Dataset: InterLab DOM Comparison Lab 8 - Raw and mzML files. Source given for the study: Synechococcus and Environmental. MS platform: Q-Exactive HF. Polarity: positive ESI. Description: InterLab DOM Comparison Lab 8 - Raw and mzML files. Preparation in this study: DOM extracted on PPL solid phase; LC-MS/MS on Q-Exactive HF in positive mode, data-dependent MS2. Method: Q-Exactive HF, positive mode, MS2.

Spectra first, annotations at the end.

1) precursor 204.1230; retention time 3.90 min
m=187.0963 h=100 <C9H15O4+ loss of NH3>, m=169.0858 h=34 <C9H13O3+ loss of H2O + NH3>, m=151.0752 h=20 <C9H11O2+ loss of 2 H2O + NH3>, m=141.0909 h=28 <C8H13O2+ loss of CH5NO2>, m=138.0549 h=6, m=126.0550 h=6, m=123.0805 h=63 <C8H11O+ loss of CH7NO3>, m=105.0701 h=4 <C8H9+ loss of CH9NO4>, m=95.0859 h=8 <C7H11+>, m=81.0704 h=10 <C6H9+>
2) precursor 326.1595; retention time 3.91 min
m=326.1594 h=100 <C16H24NO6+ (precursor)>, m=308.1490 h=7 <C16H22NO5+ loss of H2O>, m=294.1331 h=7 <C15H20NO5+ loss of CH4O>, m=280.1541 h=37 <C15H22NO4+ loss of CH2O2>, m=266.1385 h=10 <C14H20NO4+ loss of C2H4O2>, m=248.1280 h=13 <C14H18NO3+ loss of C2H6O3>, m=230.1174 h=6 <C14H16NO2+ loss of C2H8O4>, m=221.1171 h=4 <C13H17O3+>, m=220.1331 h=5 <C13H18NO2+>, m=203.1065 h=15 <C13H15O2+>, m=202.1225 h=9 <C13H16NO+>, m=193.1223 h=11 <C12H17O2+>, m=191.1063 h=5 <C12H15O2+>, m=175.1117 h=14 <C12H15O+>, m=165.0910 h=4 <C10H13O2+>, m=161.0960 h=9 <C11H13O+>, m=155.1066 h=4 <C9H15O2+>, m=133.1012 h=4 <C10H13+>, m=119.0858 h=4 <C9H11+>, m=95.0860 h=19 <C7H11+>, m=88.0398 h=5 <C3H6NO2+>, m=74.0243 h=15
3) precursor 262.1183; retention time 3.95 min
m=262.1184 h=100 <C13H16N3O3+ (precursor)>, m=234.1236 h=13 <C12H16N3O2+ loss of CO>, m=220.0716 h=15 <C10H10N3O3+ loss of C3H6>, m=218.1774 h=2, m=217.0970 h=24 <C12H13N2O2+ loss of CH3NO>, m=216.1132 h=3 <C12H14N3O+ loss of CH2O2>, m=202.0611 h=6 <C10H8N3O2+ loss of C3H8O>, m=199.0866 h=2 <C12H11N2O+ loss of CH5NO2>, m=173.1072 h=3 <C11H13N2+ loss of C2H3NO3>, m=149.0345 h=3 <C7H5N2O2+>, m=86.0969 h=5 <C5H12N+>, m=69.0705 h=3 <C5H9+>
4) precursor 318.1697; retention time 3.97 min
m=318.1696 h=100 <C18H24NO4+ (precursor)>, m=220.9393 h=4, m=220.9295 h=5, m=220.9190 h=5, m=220.9064 h=9, m=220.8887 h=6, m=196.1331 h=92 <C11H18NO2+ from *C1CC2CCC(C1C(=O)OCC)N2C>, m=168.1015 h=4 <C9H14NO2+>, m=150.0910 h=5 <C9H12NO+>, m=105.0335 h=4 <C7H5O+ benzoyl>, m=82.0656 h=11 <C5H8N+>
5) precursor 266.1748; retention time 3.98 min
m=266.1748 h=100 <C15H24NO3+ (precursor)>, m=249.1485 h=1 <C15H21O3+ loss of NH3>, m=248.1653 h=4 <C15H22NO2+ loss of H2O>, m=248.1287 h=4, m=238.7768 h=1, m=234.1488 h=19 <C14H20NO2+ loss of CH4O>, m=220.1580 h=1, m=216.1383 h=2 <C14H18NO+ loss of CH6O2>, m=215.9439 h=14, m=215.9309 h=3, m=207.0652 h=1, m=206.1537 h=1 <C13H20NO+ loss of C2H4O2>, m=193.1940 h=1, m=178.1047 h=1, m=122.0965 h=2 <C8H12N+>, m=102.0553 h=1 <C4H8NO2+>, m=73.9382 h=1, m=54.0158 h=1
6) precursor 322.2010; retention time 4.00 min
m=322.2009 h=100 <C18H28NO4+ (precursor)>, m=304.1903 h=64 <C18H26NO3+ loss of H2O>, m=301.6980 h=4, m=286.1799 h=5 <C18H24NO2+ loss of 2 H2O>, m=276.1955 h=3 <C17H26NO2+ loss of CH2O2>, m=150.0912 h=3 <C9H12NO+>, m=136.0521 h=3
7) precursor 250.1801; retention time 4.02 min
m=250.1800 h=100 <C15H24NO2+ (precursor)>, m=232.1694 h=56 <C15H22NO+ loss of H2O>, m=218.1539 h=5 <C14H20NO+ loss of CH4O>, m=217.9547 h=3, m=204.1747 h=19 <C14H22N+ loss of CH2O2>
8) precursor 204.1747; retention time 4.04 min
m=204.1747 h=100 <C14H22N+ (precursor)>, m=187.0964 h=1, m=186.0761 h=2, m=168.0654 h=1, m=144.0657 h=3, m=138.0550 h=5, m=137.0600 h=2, m=136.1121 h=16 <C9H14N+ loss of C5H8>, m=126.0551 h=4, m=124.0205 h=1, m=95.0814 h=1, m=69.0705 h=4 <C5H9+>, m=62.8943 h=1, m=60.0450 h=1
9) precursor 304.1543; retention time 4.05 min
m=304.1540 h=100 <C17H22NO4+ (precursor)>, m=286.1800 h=9, m=220.9416 h=8, m=220.9312 h=16, m=220.9202 h=11, m=220.9023 h=21, m=220.8850 h=5, m=182.1176 h=90 <C10H16NO2+>, m=112.8842 h=4, m=105.0337 h=5 <C7H5O+>, m=86.9221 h=5, m=82.0657 h=10 <C5H8N+>, m=64.9726 h=4, m=52.9691 h=4
10) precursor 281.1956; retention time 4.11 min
m=147.1015 h=56 <C7H15O3+>, m=103.0757 h=50 <C5H11O2+>, m=59.0499 h=100 <C3H7O+>
11) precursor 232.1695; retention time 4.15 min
m=232.1694 h=100 <C15H22NO+ (precursor)>, m=216.9706 h=2, m=216.9573 h=2, m=214.1589 h=31 <C15H20N+ loss of H2O>, m=186.1278 h=14 <C13H16N+ loss of C2H6O>, m=174.1278 h=2 <C12H16N+ loss of C3H6O>, m=172.1119 h=5 <C12H14N+ loss of C3H8O>, m=163.0991 h=2, m=162.0914 h=3 <C10H12NO+ loss of C5H10>, m=158.0964 h=3 <C11H12N+ loss of C4H10O>, m=136.0757 h=3 <C8H10NO+ loss of C7H12>
12) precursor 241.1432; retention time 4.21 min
m=241.1431 h=5 <C13H21O4+ (precursor)>, m=143.1066 h=7 <C8H15O2+ loss of C5H6O2>, m=125.0962 h=47 <C8H13O+>, m=107.0859 h=28 <C8H11+>, m=99.0445 h=100 <C5H7O2+>, m=71.0498 h=10 <C4H7O+>
13) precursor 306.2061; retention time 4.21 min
m=306.2059 h=100 <C18H28NO3+ (precursor)>, m=301.6893 h=3, m=288.1957 h=57 <C18H26NO2+ loss of H2O>, m=288.1233 h=3, m=270.1850 h=4 <C18H24NO+ loss of 2 H2O>, m=220.9452 h=3, m=220.9339 h=6, m=220.9224 h=6, m=220.9057 h=8, m=220.8884 h=3, m=162.0911 h=3 <C10H12NO+>
14) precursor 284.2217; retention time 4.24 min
m=284.2217 h=63 <C16H30NO3+ (precursor)>, m=218.0504 h=18, m=218.0369 h=16, m=170.1178 h=17 <C9H16NO2+>, m=114.1280 h=100 <C7H16N+>
15) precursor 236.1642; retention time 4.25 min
m=236.1643 h=100 <C14H22NO2+ (precursor)>, m=231.2202 h=1, m=218.1179 h=2, m=204.1383 h=32 <C13H18NO+ loss of CH4O>, m=195.0883 h=3, m=138.0548 h=3 <C7H8NO2+ loss of C7H14>, m=136.1122 h=2 <C9H14N+>, m=126.0548 h=1 <C6H8NO2+>
16) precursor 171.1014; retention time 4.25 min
m=148.0184 h=23, m=130.0080 h=9, m=125.0962 h=15 <C8H13O+ loss of CH2O2>, m=120.0238 h=6, m=107.0859 h=14 <C8H11+ loss of CH2O2 + H2O>, m=97.0080 h=9, m=89.0715 h=5, m=83.0861 h=100 <C6H11+ loss of C3H4O3>, m=55.0550 h=31 <C4H7+>
17) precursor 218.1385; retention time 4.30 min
m=201.1120 h=20 <C10H17O4+ loss of NH3>, m=155.1065 h=100 <C9H15O2+ loss of CH5NO2>, m=143.0702 h=4 <C7H11O3+ loss of C3H9NO>, m=113.0963 h=8 <C7H13O+>, m=97.0652 h=18 <C6H9O+>, m=95.0860 h=6 <C7H11+>
18) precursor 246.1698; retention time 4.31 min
m=246.1697 h=27 <C12H24NO4+ (precursor)>, m=229.1265 h=9, m=223.0919 h=17, m=220.9361 h=9, m=220.9255 h=13, m=220.9119 h=7, m=220.8948 h=13, m=205.0812 h=5, m=200.1279 h=14 <C10H18NO3+ loss of C2H6O>, m=169.1053 h=5, m=169.0857 h=4 <C9H13O3+ loss of C3H11NO>, m=132.0292 h=100 <C4H6NO4+>, m=125.0595 h=4 <C7H9O2+>, m=109.1014 h=9 <C8H13+>, m=104.0346 h=4 <C3H6NO3+>, m=102.0553 h=8 <C4H8NO2+>, m=100.0395 h=5 <C4H6NO2+>, m=99.0808 h=8 <C6H11O+>, m=86.0241 h=33 <C3H4NO2+>, m=62.9190 h=4
19) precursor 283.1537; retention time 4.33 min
m=283.1530 h=40 <C15H23O5+ (precursor)>, m=265.1435 h=100 <C15H21O4+ loss of H2O>, m=259.9904 h=8, m=247.1331 h=31 <C15H19O3+ loss of 2 H2O>, m=219.2717 h=16, m=207.1015 h=11 <C12H15O3+ loss of C3H8O2>, m=205.1225 h=19 <C13H17O2+ loss of C2H6O3>, m=189.0907 h=12 <C12H13O2+ loss of C3H10O3>, m=183.1018 h=20 <C10H15O3+>, m=181.0860 h=11 <C10H13O3+>, m=167.1068 h=8 <C10H15O2+>, m=165.0908 h=12 <C10H13O2+>, m=149.0965 h=16 <C10H13O+>, m=123.0802 h=12 <C8H11O+>, m=121.1016 h=10 <C9H13+>, m=109.0652 h=14 <C7H9O+>, m=99.0445 h=51 <C5H7O2+>, m=95.0861 h=11 <C7H11+>, m=93.0704 h=8 <C7H9+>, m=89.0603 h=8 <C4H9O2+>, m=84.9604 h=7, m=81.0705 h=7 <C6H9+>
20) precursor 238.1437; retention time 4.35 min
m=197.1172 h=100 <C11H17O3+ loss of C2H3N>, m=179.1066 h=29 <C11H15O2+ loss of C2H5NO>, m=161.0961 h=6 <C11H13O+ loss of C2H7NO2>, m=135.1168 h=15 <C10H15+>, m=133.1013 h=4 <C10H13+>, m=107.0858 h=6 <C8H11+>
21) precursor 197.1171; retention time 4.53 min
m=197.1172 h=100 <C11H17O3+ (precursor)>, m=179.1066 h=85 <C11H15O2+ loss of H2O>, m=161.0961 h=19 <C11H13O+ loss of 2 H2O>, m=151.1117 h=4 <C10H15O+ loss of CH2O2>, m=135.1169 h=43 <C10H15+ loss of CH2O3>, m=133.1012 h=20 <C10H13+ loss of CH2O2 + H2O>, m=107.0859 h=23 <C8H11+ loss of C3H6O3>, m=93.0704 h=5 <C7H9+>
22) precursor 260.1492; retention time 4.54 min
m=243.1227 h=16 <C12H19O5+ loss of NH3>, m=216.9108 h=5, m=183.1016 h=100 <C10H15O3+ loss of C2H7NO2>, m=165.0910 h=25 <C10H13O2+ loss of C2H9NO3>, m=155.1066 h=6 <C9H15O2+>, m=147.0805 h=7 <C10H11O+>, m=123.0806 h=24 <C8H11O+>, m=119.0858 h=14 <C9H11+>, m=99.0445 h=12 <C5H7O2+>, m=95.0860 h=5 <C7H11+>
23) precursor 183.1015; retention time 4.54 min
m=183.1015 h=100 <C10H15O3+ (precursor)>, m=165.0910 h=46 <C10H13O2+ loss of H2O>, m=159.9691 h=31, m=155.1066 h=33 <C9H15O2+ loss of CO>, m=154.9902 h=16, m=151.0697 h=10, m=147.0804 h=14 <C10H11O+ loss of 2 H2O>, m=141.9834 h=16, m=141.9586 h=21, m=141.0910 h=12 <C8H13O2+ loss of C2H2O>, m=137.0961 h=26 <C9H13O+ loss of CH2O2>, m=131.9743 h=43, m=127.0755 h=22 <C7H11O2+ loss of C3H4O>, m=125.0598 h=27 <C7H9O2+ loss of C3H6O>, m=123.0806 h=39 <C8H11O+ loss of C2H4O2>, m=119.0857 h=16 <C9H11+ loss of CH2O2 + H2O>, m=118.9675 h=26, m=113.9639 h=72, m=99.0445 h=92 <C5H7O2+ loss of C5H8O>, m=95.0860 h=20 <C7H11+ loss of C3H4O3>, m=93.0703 h=12 <C7H9+ loss of C3H6O3>, m=72.9378 h=9
24) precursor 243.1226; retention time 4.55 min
m=220.8051 h=7, m=207.1018 h=5 <C12H15O3+ loss of 2 H2O>, m=183.1016 h=100 <C10H15O3+ loss of C2H4O2>, m=165.0910 h=50 <C10H13O2+ loss of C2H6O3>, m=155.1065 h=20 <C9H15O2+ loss of C3H4O3>, m=147.0804 h=21 <C10H11O+ loss of C2H8O4>, m=141.0909 h=9 <C8H13O2+>, m=137.0961 h=10 <C9H13O+>, m=127.0755 h=10 <C7H11O2+>, m=125.0598 h=6 <C7H9O2+>, m=123.0806 h=55 <C8H11O+>, m=119.0858 h=37 <C9H11+>, m=99.0445 h=44 <C5H7O2+>, m=95.0860 h=22 <C7H11+>, m=93.0704 h=5 <C7H9+>, m=81.0704 h=11 <C6H9+>
25) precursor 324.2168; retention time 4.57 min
m=324.2162 h=29 <C18H30NO4+ (precursor)>, m=306.2263 h=5, m=306.2062 h=100 <C18H28NO3+ loss of H2O>, m=288.1953 h=18 <C18H26NO2+ loss of 2 H2O>, m=116.0708 h=7 <C5H10NO2+>

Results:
1 (204.1230): Composition C9H18NO4+; not identified further. Estimated probability 1.00.
2 (326.1595): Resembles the [M+H]+ spectrum of 3-Pyrrolidineacetic acid, 2-carboxy-4-[(1Z,3E,5R)-5-carboxy-1-methyl-1,3-hexadien-1-yl]-, (2S,3S,4S)- (CC(=CC=CC(C)C(=O)O)C1CNC(C(=O)O)C1CC(=O)O, m/z 312.1442); the precursor differs by +CH2. Likely C16H23NO6, observed as [M+H]+. Probably one more CH2 (methylated form or homolog); the site is not known. The scaffold is a hypothesis.
3 (262.1183): Putatively Imazapyr (C13H15N3O3, [M+H]+): CC(C)C1(C)N=C(c2ncccc2C(=O)O)NC1=O
4 (318.1697): [M+H]+, C18H23NO4, C(=O)(OC1CC2CCC(C1C(=O)OCC)N2C)c1ccccc1, cocaethylene [level 2]. (Benzene and substituted derivatives)
5 (266.1748): Composition C15H24NO3+; not identified further. Estimated probability 0.98.
6 (322.2010): C18H28NO4+; most likely C18H27NO4 as [M+H]+. No structure assigned. Estimated probability 0.94.
7 (250.1801): C15H24NO2+; most likely C15H23NO2 as [M+H]+. No structure assigned.
Ranked candidates for C15H23NO2 [M+H]+: 8% 10-pyridin-3-yldecanoic acid, O=C(O)CCCCCCCCCc1cccnc1; 4% 10-pyridin-2-yldecanoic acid, O=C(O)CCCCCCCCCc1ccccn1; 88% other
8 (204.1747): Composition C14H22N+; not identified further.
9 (304.1543): C17H22NO4+; most likely C17H21NO4 as [M+H]+. No structure assigned. Class: Benzene and substituted derivatives. Estimated probability 0.95.
Ranked candidates for C17H21NO4 [M+H]+: 35% Cocaine, COC(=O)C1C(OC(=O)c2ccccc2)CC2CCC1N2C; 8% CCOC(=O)C1C2CCC(CC1OC(=O)c1ccccc1)N2; 3% COC(=O)C1(OC(=O)c2ccccc2)CC2CCC(C1)N2C; 54% other
10 (281.1956): C13H29O6+; most likely C13H28O6 as [M+H]+. No structure assigned. Class: Organooxygen compounds. Estimated probability 0.95.
11 (232.1695): C15H22NO+; most likely C15H21NO as [M+H]+. No structure assigned. Estimated probability 0.92.
12 (241.1432): C13H21O4+; most likely C13H20O4 as [M+H]+. No structure assigned. Estimated probability 0.83.
Ranked candidates for C13H20O4 [M+H]+: 13% 6,6-dimethylundecane-2,5,7,10-tetrone, CC(=O)CCC(=O)C(C)(C)C(=O)CCC(C)=O (in silico); 8% tridecane-2,5,9,12-tetrone, CC(=O)CCC(=O)CCCC(=O)CCC(C)=O; 3% CC12CCC3(OO1)C(C)(C)CCC(=O)C3(C)O2; 76% other
13 (306.2061): C18H28NO3+; most likely C18H27NO3 as [M+H]+. No structure assigned. Estimated probability 0.92.
Ranked candidates for C18H27NO3 [M+H]+: 11% COc1cc2c(cc1O)CCN1CC(CC(C)C)C(O)CC21; 7% CC(C)CC1CN2CCc3cc(O)c(CO)cc3C2CC1O; 6% CC(C)CC1CN2CCc3cc(CO)c(O)cc3C2CC1O; 6% CC(=O)C1=C2C3CC(O)C4CCCN(CC1)C24CC(C)C3O; 70% other
14 (284.2217): Composition C16H30NO3+; not identified further. Estimated probability 0.94.
15 (236.1642): C14H22NO2+; most likely C14H21NO2 as [M+H]+. No structure assigned.
16 (171.1014): Composition C9H15O3+; not identified further. Estimated probability 1.00.
17 (218.1385): Composition C10H20NO4+; not identified further.
18 (246.1698): Composition C12H24NO4+; not identified further. Class: Carboxylic acids and derivatives.
19 (283.1537): Composition C15H23O5+; not identified further. Another ion of the same compound would help confirm this.
20 (238.1437): Composition C13H20NO3+; not identified further. Estimated probability 0.91.
21 (197.1171): Neutral formula C11H16O3 ([M+H]+); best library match Loliolide, SMILES CC1(C)CC(O)CC2(C)OC(=O)C=C12. Compound class: Benzofurans.
22 (260.1492): Composition C12H22NO5+; not identified further.
23 (183.1015): Composition C10H15O3+; not identified further. Co-elutes with 22, which gives this ion as a fragment: possibly formed in the source.
24 (243.1226): Composition C12H19O5+; not identified further. Estimated probability 1.00. May be an in-source fragment of 22.
25 (324.2168): C18H30NO4+; most likely C18H29NO4 as [M+H]+. No structure assigned.
Ranked candidates for C18H29NO4 [M+H]+: 12% CCCCCC(O)C=CCN(C)CC(O)c1ccc(O)c(O)c1; 88% other
